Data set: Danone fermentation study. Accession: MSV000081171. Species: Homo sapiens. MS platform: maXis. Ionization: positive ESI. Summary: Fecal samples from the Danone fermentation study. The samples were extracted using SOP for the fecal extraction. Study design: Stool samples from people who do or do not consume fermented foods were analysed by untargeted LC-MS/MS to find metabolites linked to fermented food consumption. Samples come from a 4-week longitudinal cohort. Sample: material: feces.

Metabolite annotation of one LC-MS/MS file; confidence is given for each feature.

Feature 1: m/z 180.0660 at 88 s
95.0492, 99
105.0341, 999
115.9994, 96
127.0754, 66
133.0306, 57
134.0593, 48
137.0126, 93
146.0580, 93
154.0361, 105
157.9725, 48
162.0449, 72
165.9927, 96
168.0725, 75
Ion formula C9H10NO3+; adduct and structure open. Likely class: Benzene and substituted derivatives. Confidence 0.92.

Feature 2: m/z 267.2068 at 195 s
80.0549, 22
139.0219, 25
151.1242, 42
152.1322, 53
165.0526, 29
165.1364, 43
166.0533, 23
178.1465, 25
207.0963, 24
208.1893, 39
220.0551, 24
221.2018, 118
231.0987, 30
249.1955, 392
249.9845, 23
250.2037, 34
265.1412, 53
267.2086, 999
Ion formula C15H27N2O2+; adduct and structure open. Confidence 0.98.

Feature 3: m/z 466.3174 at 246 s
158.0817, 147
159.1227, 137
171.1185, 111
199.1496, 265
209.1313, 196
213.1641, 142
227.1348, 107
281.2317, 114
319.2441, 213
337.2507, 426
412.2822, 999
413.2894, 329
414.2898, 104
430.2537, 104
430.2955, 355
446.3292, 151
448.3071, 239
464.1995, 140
Ion formula C26H44NO6+; adduct and structure open. Likely class: Steroids and steroid derivatives. Confidence 1.00.

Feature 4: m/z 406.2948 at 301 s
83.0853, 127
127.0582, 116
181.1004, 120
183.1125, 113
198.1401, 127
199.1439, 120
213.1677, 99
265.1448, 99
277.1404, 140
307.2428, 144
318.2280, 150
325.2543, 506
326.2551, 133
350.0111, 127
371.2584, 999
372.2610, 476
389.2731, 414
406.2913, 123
Ion C24H40NO4+, likely [M+NH4]+ of C24H36O4; structure open. Likely class: Steroids and steroid derivatives. Confidence 0.92.
Ranked candidates for C24H36O4 [M+NH4]+: 3,12-Diketocholanic acid, CC(CCC(=O)O)C1CCC2C3CCC4CC(=O)CCC4(C)C3CC(=O)C12C 33%; 3,7-Diketocholanic acid, CC(CCC(=O)O)C1CCC2C3C(=O)CC4CC(=O)CCC4(C)C3CCC12C 14%; 3,6-Diketocholanic acid, CC(CCC(=O)O)C1CCC2C3CC(=O)C4CC(=O)CCC4(C)C3CCC12C 6%; 7,12-Dioxo-5beta-cholan-24-oic acid, CC(CCC(=O)O)C1CCC2C3C(=O)CC4CCCCC4(C)C3CC(=O)C12C 5%; none of these 42%

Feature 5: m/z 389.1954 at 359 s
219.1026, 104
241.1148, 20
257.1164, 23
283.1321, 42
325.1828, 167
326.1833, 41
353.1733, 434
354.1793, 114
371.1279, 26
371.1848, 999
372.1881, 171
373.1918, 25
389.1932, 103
Ion C22H29O6+, likely [M+H]+ of C22H28O6; structure open. Confidence 0.97.
Ranked candidates for C22H28O6 [M+H]+: C=C(C)C1CCC(C)=CC1c1c(O)cc(CCCCC(=O)O)c(C(=O)O)c1O 7%; CCCCCc1cc2c(c(O)c1C(=O)O)C1C=C(C(=O)O)CCC1C(C)(C)O2 (in silico) 4%; C=C(C)C1CCC(C(=O)O)=CC1c1c(O)cc(CCCCC)c(C(=O)O)c1O (in silico) 3%; none of these 86%

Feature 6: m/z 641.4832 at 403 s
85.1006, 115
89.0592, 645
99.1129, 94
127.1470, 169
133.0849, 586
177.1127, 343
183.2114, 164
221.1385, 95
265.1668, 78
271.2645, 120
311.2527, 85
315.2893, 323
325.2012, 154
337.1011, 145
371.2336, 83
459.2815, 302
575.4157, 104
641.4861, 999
Ion C33H69O11+, likely [M+H]+ of C33H68O11; structure open. Likely class: Organooxygen compounds. Confidence 0.92.
Ranked candidates for C33H68O11 [M+H]+: C13-Alcohol-10-ethoxylate, CCCCCCCCCCCCCOCCOCCOCCOCCOCCOCCOCCOCCOCCOCCO 33%; CC(C)CCCCCCCCCCOCCOCCOCCOCCOCCOCCOCCOCCOCCOCCO 3%; none of these 64%
